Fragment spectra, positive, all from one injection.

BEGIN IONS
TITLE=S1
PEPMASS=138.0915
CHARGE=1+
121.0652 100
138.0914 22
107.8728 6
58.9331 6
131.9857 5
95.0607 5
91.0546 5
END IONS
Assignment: The ion is C8H12NO+. Estimated probability 0.99. Eluted at 0.2 min.
Peak assignments: 91.0546 C7H7+ loss of CH5NO | 121.0652 C8H9O+ loss of NH3 | 138.0914 precursor

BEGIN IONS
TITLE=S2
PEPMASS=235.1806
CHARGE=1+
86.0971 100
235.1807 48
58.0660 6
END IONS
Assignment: C14H23N2O+; most likely C14H22N2O as [M+H]+. No structure assigned. Estimated probability 0.99. Eluted at 1.5 min.
Peak assignments: 58.0660 C3H8N+ loss of C11H15NO | 86.0971 C5H12N+ loss of C9H11NO | 235.1807 precursor

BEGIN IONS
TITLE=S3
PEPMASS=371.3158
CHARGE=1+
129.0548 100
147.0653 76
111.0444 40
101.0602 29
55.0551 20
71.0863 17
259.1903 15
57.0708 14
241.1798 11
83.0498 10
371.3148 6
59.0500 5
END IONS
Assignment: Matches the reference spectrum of Di(2-ethylhexyl) adipate. Formula C22H42O4, ion [M+H]+, structure CCCCC(CC)COC(=O)CCCCC(=O)OCC(CC)CCCC. Regioisomers cannot be ruled out by MS2. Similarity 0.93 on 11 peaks. Eluted at 2.6 min.
Peak assignments: 55.0551 C4H7+ | 57.0708 C4H9+ from *CCCC | 59.0500 C3H7O+ | 71.0863 C5H11+ | 83.0498 C5H7O+ | 101.0602 C5H9O2+ | 111.0444 C6H7O2+ | 129.0548 C6H9O3+ | 147.0653 C6H11O4+ | 241.1798 C14H25O3+ from *C(=O)CCCCC(=O)OCC(CC)CCCC | 259.1903 C14H27O4+ from *OC(=O)CCCCC(=O)OCC(CC)CCCC | 371.3148 precursor

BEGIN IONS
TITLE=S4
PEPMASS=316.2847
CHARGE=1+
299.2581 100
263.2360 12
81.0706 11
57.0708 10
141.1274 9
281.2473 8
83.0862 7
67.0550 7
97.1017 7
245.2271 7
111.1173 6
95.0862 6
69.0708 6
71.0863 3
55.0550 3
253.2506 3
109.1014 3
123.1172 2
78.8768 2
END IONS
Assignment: The ion is C18H38NO3+. Estimated probability 1.00. Eluted at 2.7 min.
Peak assignments: 57.0708 C4H9+ | 67.0550 C5H7+ | 69.0708 C5H9+ | 81.0706 C6H9+ | 83.0862 C6H11+ | 95.0862 C7H11+ | 97.1017 C7H13+ | 111.1173 C8H15+ | 141.1274 C9H17O+ loss of C9H21NO2 | 245.2271 C18H29+ loss of H9NO3 | 263.2360 C18H31O+ loss of 2 H2O + NH3 | 281.2473 C18H33O2+ loss of H2O + NH3 | 299.2581 C18H35O3+ loss of NH3

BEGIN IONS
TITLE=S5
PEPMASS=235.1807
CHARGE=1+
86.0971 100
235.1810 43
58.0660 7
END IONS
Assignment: C14H23N2O+; most likely C14H22N2O as [M+H]+. No structure assigned. Estimated probability 0.94. Eluted at 2.8 min.
Peak assignments: 58.0660 C3H8N+ loss of C11H15NO | 86.0971 C5H12N+ loss of C9H11NO | 235.1810 precursor

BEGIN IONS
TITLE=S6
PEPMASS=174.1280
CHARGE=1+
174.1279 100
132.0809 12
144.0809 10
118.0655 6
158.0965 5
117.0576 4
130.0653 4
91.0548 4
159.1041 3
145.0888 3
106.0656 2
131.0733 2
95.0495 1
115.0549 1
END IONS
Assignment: 2,2,4-Trimethyl-1,2-dihydroquinoline, C12H15N, [M+H]+, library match (level 2). SMILES c12ccccc1NC(C)(C)C=C2C. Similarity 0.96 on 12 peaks. Eluted at 2.8 min.
Peak assignments: 91.0548 C7H7+ loss of C5H9N | 106.0656 C7H8N+ loss of C5H8 | 115.0549 C9H7+ loss of C3H9N | 117.0576 C8H7N+• | 118.0655 C8H8N+ loss of C4H8 | 130.0653 C9H8N+ loss of C3H8 | 131.0733 C9H9N+• | 132.0809 C9H10N+ loss of C3H6 | 144.0809 C10H10N+ loss of C2H6 | 145.0888 C10H11N+• | 158.0965 C11H12N+ loss of CH4 | 159.1041 C11H13N+• | 174.1279 precursor

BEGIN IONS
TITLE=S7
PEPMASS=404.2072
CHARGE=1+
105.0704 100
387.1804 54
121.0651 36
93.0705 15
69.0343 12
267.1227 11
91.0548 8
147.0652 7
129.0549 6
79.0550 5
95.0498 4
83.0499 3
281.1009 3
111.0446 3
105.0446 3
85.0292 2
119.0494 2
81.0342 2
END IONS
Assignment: C22H30NO6+; most likely C22H26O6 as [M+NH4]+. No structure assigned. Estimated probability 0.99. Eluted at 3.0 min.
Structure candidates for C22H26O6 [M+NH4]+, most likely first: Cc1ccc(C2OC3COC(c4ccc(C)cc4)OC3C(C(O)CO)O2)cc1, p=47% | Cc1cccc(C2OC3COC(c4cccc(C)c4)OC3C(C(O)CO)O2)c1, p=6% | Cc1ccccc1C1OC2COC(c3ccccc3C)OC2C(C(O)CO)O1, p=5% | Cc1ccc(C2OCC(C3OC(c4ccc(C)cc4)OC3C(O)CO)O2)cc1, p=4% | not listed, p=38%
Peak assignments: 69.0343 C4H5O+ | 79.0550 C6H7+ | 91.0548 C7H7+ | 93.0705 C7H9+ | 95.0498 C6H7O+ | 105.0704 C8H9+ | 121.0651 C8H9O+ | 129.0549 C6H9O3+ | 147.0652 C6H11O4+ | 267.1227 C14H19O5+ loss of C8H11NO | 387.1804 C22H27O6+ loss of NH3

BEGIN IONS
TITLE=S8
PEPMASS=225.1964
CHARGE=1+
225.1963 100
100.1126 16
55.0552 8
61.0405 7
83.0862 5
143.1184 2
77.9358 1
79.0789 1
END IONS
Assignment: Dicyclohexylurea, C13H24N2O, [M+H]+, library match (level 2). SMILES O=C(NC1CCCCC1)NC1CCCCC1. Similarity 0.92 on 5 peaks. Eluted at 3.1 min.
Peak assignments: 55.0552 C4H7+ loss of C9H18N2O | 83.0862 C6H11+ from *C1CCCCC1 | 100.1126 C6H14N+ from *NC1CCCCC1 | 143.1184 C7H15N2O+ from *NC(=O)NC1CCCCC1 | 225.1963 precursor

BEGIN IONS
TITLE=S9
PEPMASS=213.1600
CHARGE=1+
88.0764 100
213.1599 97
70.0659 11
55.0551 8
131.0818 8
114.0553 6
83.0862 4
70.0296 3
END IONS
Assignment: The ion is C11H21N2O2+. Estimated probability 1.00. Eluted at 3.3 min.
Peak assignments: 55.0551 C4H7+ loss of C7H14N2O2 | 70.0659 C4H8N+ loss of C7H13NO2 | 88.0764 C4H10NO+ loss of C7H11NO | 114.0553 C5H8NO2+ loss of C6H13N | 131.0818 C5H11N2O2+ loss of C6H10 | 213.1599 precursor

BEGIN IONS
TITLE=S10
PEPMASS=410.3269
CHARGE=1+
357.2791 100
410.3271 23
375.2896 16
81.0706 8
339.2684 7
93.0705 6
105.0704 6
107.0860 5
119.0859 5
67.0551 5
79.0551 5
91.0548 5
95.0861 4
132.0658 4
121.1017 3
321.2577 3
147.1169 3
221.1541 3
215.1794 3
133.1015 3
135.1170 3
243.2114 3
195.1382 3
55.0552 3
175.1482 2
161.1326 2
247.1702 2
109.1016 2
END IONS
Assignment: C24H40O4, seen as [M+NH4]+. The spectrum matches ChenoDeoxyCholic acid, CC(CCC(=O)O)C1CCC2C3C(O)CC4CC(O)CCC4(C)C3CCC12C (MSI level 2). Could also be Deoxycholic acid (CC(CCC(=O)O)C1CCC2C3CCC4CC(O)CCC4(C)C3CC(O)C12C). Eluted at 3.3 min.
Peak assignments: 67.0551 C5H7+ | 79.0551 C6H7+ | 81.0706 C6H9+ | 91.0548 C7H7+ | 93.0705 C7H9+ | 95.0861 C7H11+ | 105.0704 C8H9+ | 107.0860 C8H11+ | 109.1016 C8H13+ | 119.0859 C9H11+ | 121.1017 C9H13+ | 133.1015 C10H13+ | 135.1170 C10H15+ | 147.1169 C11H15+ | 161.1326 C12H17+ | 175.1482 C13H19+ | 195.1382 C12H19O2+ | 215.1794 C16H23+ loss of C8H21NO4 | 221.1541 C14H21O2+ loss of C10H23NO2 | 321.2577 C24H33+ loss of H11NO4 | 339.2684 C24H35O+ loss of H9NO3 | 357.2791 C24H37O2+ loss of 2 H2O + NH3 | 375.2896 C24H39O3+ loss of H2O + NH3 | 410.3271 precursor

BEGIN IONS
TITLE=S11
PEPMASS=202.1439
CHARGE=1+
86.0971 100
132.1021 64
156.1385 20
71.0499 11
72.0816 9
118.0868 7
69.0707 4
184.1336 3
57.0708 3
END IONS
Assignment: C10H20NO3+; most likely C10H19NO3 as [M+H]+. No structure assigned. Estimated probability 0.99. Eluted at 3.4 min.
Peak assignments: 69.0707 C5H9+ loss of C5H11NO3 | 71.0499 C4H7O+ loss of C6H13NO2 | 72.0816 C4H10N+ loss of C6H10O3 | 86.0971 C5H12N+ loss of C5H8O3 | 118.0868 C5H12NO2+ loss of C5H8O | 132.1021 C6H14NO2+ loss of C4H6O | 156.1385 C9H18NO+ loss of CH2O2

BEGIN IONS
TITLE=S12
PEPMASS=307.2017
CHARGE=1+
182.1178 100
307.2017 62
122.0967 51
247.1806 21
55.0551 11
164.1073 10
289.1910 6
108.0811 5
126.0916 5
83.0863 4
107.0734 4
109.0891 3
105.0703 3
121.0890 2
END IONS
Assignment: Ion formula probably C17H27N2O3+. Estimated probability 0.51. Eluted at 3.4 min.
Peak assignments: 55.0551 C4H7+ | 83.0863 C6H11+ | 108.0811 C7H10N+ loss of C10H17NO3 | 122.0967 C8H12N+ loss of C9H15NO3 | 126.0916 C7H12NO+ loss of C10H15NO2 | 164.1073 C10H14NO+ loss of C7H13NO2 | 182.1178 C10H16NO2+ loss of C7H11NO | 247.1806 C15H23N2O+ loss of C2H4O2 | 289.1910 C17H25N2O2+ loss of H2O | 307.2017 precursor

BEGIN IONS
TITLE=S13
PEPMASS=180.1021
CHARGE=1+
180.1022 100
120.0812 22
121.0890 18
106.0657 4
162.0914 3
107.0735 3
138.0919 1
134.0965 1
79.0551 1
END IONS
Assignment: The ion is C10H14NO2+. Estimated probability 1.00. Eluted at 3.4 min.
Peak assignments: 106.0657 C7H8N+ loss of C3H6O2 | 107.0735 C7H9N+• | 120.0812 C8H10N+ loss of C2H4O2 | 121.0890 C8H11N+• | 138.0919 C8H12NO+ loss of C2H2O | 162.0914 C10H12NO+ loss of H2O | 180.1022 precursor

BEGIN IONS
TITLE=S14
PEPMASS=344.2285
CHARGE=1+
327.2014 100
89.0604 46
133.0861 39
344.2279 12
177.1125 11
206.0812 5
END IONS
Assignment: [M+NH4]+ of C14H30O8: heptaethylene glycol, OCCOCCOCCOCCOCCOCCOCCO. Estimated probability 0.93. Eluted at 3.5 min.
Structure candidates for C14H30O8 [M+NH4]+, most likely first: heptaethylene glycol, OCCOCCOCCOCCOCCOCCOCCO, p=93% | not listed, p=7%
Peak assignments: 89.0604 C4H9O2+ from *CCOCCO | 133.0861 C6H13O3+ from *CCOCCOCCO | 177.1125 C8H17O4+ from *CCOCCOCCOCCO | 327.2014 C14H31O8+ loss of NH3 | 344.2279 precursor

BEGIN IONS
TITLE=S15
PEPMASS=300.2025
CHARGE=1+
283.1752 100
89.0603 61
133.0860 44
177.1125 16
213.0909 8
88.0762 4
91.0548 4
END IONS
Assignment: [M+NH4]+ of C12H26O7: Hexaethylene glycol, OCCOCCOCCOCCOCCOCCO. Estimated probability 0.92. Eluted at 3.6 min.
Structure candidates for C12H26O7 [M+NH4]+, most likely first: Hexaethylene glycol, OCCOCCOCCOCCOCCOCCO, p=92% | not listed, p=8%
Peak assignments: 89.0603 C4H9O2+ from *CCOCCO | 91.0548 C7H7+ | 133.0860 C6H13O3+ from *CCOCCOCCO | 283.1752 C12H27O7+ loss of NH3

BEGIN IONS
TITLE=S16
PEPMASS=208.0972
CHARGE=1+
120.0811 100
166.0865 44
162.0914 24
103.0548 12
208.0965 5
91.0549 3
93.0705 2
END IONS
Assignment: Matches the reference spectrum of N-acetylphenylalanine. Formula C11H13NO3, ion [M+H]+, structure CC(=O)NC(Cc1ccccc1)C(=O)O. A positional isomer or stereoisomer could give the same spectrum. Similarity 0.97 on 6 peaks. Eluted at 3.6 min.
Peak assignments: 91.0549 C7H7+ benzyl/tropylium | 93.0705 C7H9+ from *Cc1ccccc1 | 103.0548 C8H7+ loss of C3H7NO3 | 120.0811 C8H10N+ phenylalanine immonium | 162.0914 C10H12NO+ loss of CH2O2 | 166.0865 C9H12NO2+ loss of C2H2O | 208.0965 precursor

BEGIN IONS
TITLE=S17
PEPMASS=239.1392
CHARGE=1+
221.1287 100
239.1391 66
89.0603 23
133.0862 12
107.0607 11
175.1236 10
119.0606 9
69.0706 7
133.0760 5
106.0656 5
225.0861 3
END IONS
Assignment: C12H19N2O3+; most likely C12H18N2O3 as [M+H]+. No structure assigned. Estimated probability 0.92. Eluted at 3.7 min.
Peak assignments: 69.0706 C5H9+ loss of C7H10N2O3 | 106.0656 C7H8N+ loss of C5H11NO3 | 107.0607 C6H7N2+ loss of C6H12O3 | 119.0606 C7H7N2+ loss of C5H12O3 | 133.0760 C8H9N2+ loss of C4H10O3 | 175.1236 C11H15N2+ loss of CH2O2 + H2O | 221.1287 C12H17N2O2+ loss of H2O | 239.1391 precursor

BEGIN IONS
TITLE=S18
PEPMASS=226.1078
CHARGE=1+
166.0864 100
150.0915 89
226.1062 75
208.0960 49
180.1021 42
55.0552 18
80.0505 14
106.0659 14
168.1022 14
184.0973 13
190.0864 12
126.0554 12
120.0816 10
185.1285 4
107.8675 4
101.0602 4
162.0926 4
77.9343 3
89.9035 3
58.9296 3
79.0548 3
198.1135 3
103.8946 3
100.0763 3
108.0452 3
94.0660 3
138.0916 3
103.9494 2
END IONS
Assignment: C11H16NO4+; most likely C11H15NO4 as [M+H]+. No structure assigned. Estimated probability 0.98. Eluted at 3.9 min.
Structure candidates for C11H15NO4 [M+H]+, most likely first: O=C(O)CCCCn1cccc1C(=O)CO (in silico), p=12% | not listed, p=88%
Peak assignments: 55.0552 C4H7+ loss of C7H9NO4 | 80.0505 C5H6N+ loss of C6H10O4 | 101.0602 C5H9O2+ loss of C6H7NO2 | 106.0659 C7H8N+ loss of C4H8O4 | 120.0816 C8H10N+ loss of C3H6O4 | 126.0554 C6H8NO2+ loss of C5H8O2 | 150.0915 C9H12NO+ loss of C2H4O3 | 166.0864 C9H12NO2+ loss of C2H4O2 | 168.1022 C9H14NO2+ loss of C2H2O2 | 180.1021 C10H14NO2+ loss of CH2O2 | 184.0973 C9H14NO3+ loss of C2H2O | 190.0864 C11H12NO2+ loss of 2 H2O | 208.0960 C11H14NO3+ loss of H2O | 226.1062 precursor

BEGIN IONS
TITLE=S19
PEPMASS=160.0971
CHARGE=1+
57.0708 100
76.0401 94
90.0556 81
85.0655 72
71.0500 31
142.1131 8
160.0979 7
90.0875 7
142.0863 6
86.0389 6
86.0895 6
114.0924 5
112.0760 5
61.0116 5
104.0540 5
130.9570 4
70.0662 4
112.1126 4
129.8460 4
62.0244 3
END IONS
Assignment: The ion is C7H14NO3+. Estimated probability 0.99. Eluted at 3.9 min.
Structure candidates for C7H13NO3 [M+H]+, most likely first: Isovalerylglycine, CC(C)CC(=O)NCC(=O)O, p=31% | Gly-C5:0, CCCCC(=O)NCC(=O)O, p=14% | 2-methylbutyrylglycine, CCC(C)C(=O)NCC(=O)O, p=9% | not listed, p=46%
Peak assignments: 57.0708 C4H9+ loss of C3H5NO3 | 70.0662 C4H8N+ loss of C3H6O3 | 71.0500 C4H7O+ loss of C3H7NO2 | 76.0401 C2H6NO2+ loss of C5H8O | 85.0655 C5H9O+ loss of C2H5NO2 | 90.0556 C3H8NO2+ loss of C4H6O | 112.0760 C6H10NO+ loss of CH4O2 | 114.0924 C6H12NO+ loss of CH2O2 | 142.0863 C7H12NO2+ loss of H2O | 160.0979 precursor

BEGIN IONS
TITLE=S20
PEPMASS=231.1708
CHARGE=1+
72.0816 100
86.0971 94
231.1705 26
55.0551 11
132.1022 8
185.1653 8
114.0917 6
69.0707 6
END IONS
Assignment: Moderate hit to ValylIsoleucine, CCC(C)C(NC(=O)C(N)C(C)C)C(=O)O; C11H22N2O3 as [M+H]+. The formula is firmer than the structure. The spectrum does not separate it from Leucylvaline (CC(C)CC(N)C(=O)NC(C(=O)O)C(C)C). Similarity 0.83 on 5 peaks. Eluted at 4.0 min.
Peak assignments: 55.0551 C4H7+ loss of C7H16N2O3 | 72.0816 C4H10N+ loss of C7H13NO3 | 86.0971 C5H12N+ loss of C6H11NO3 | 132.1022 C6H14NO2+ loss of C5H9NO | 185.1653 C10H21N2O+ loss of CH2O2 | 231.1705 precursor

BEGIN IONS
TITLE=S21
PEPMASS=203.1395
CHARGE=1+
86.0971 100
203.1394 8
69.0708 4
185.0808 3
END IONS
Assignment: C9H19N2O3+; most likely C9H18N2O3 as [M+H]+. No structure assigned. Estimated probability 0.99. Eluted at 4.5 min.
Structure candidates for C9H18N2O3 [M+H]+, most likely first: Ala-Ile, CCC(C)C(NC(=O)C(C)N)C(=O)O, p=24% | Ala-Leu, CC(C)CC(NC(=O)C(C)N)C(=O)O, p=4% | not listed, p=72%
Peak assignments: 86.0971 C5H12N+ loss of C4H7NO3 | 203.1394 precursor

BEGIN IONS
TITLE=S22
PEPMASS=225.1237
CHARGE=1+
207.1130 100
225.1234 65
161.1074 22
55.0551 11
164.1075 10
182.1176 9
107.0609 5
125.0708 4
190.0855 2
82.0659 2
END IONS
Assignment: C11H17N2O3+; most likely C11H16N2O3 as [M+H]+. No structure assigned. Estimated probability 0.85. Eluted at 4.5 min.
Peak assignments: 55.0551 C4H7+ loss of C7H10N2O3 | 107.0609 C6H7N2+ loss of C5H10O3 | 125.0708 C6H9N2O+ loss of C5H8O2 | 161.1074 C10H13N2+ loss of CH2O2 + H2O | 164.1075 C10H14NO+ loss of CH3NO2 | 182.1176 C10H16NO2+ loss of HNCO | 207.1130 C11H15N2O2+ loss of H2O | 225.1234 precursor

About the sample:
Organism or sample type: Homo sapiens
MS platform: Thermo Q Exactive HF hybrid Orbitrap
Preparation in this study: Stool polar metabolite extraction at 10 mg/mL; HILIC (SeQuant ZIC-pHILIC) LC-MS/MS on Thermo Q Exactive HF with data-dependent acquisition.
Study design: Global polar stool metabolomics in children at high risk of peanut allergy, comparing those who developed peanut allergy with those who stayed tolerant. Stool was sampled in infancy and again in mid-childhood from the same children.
Run details: material: feces; clinical group: peanut allergic; chromatography: HILIC; SeQuant ZIC-pHILIC (150 x 2.1 mm,5um); allergic infant: Allergic 8 yrs
Title: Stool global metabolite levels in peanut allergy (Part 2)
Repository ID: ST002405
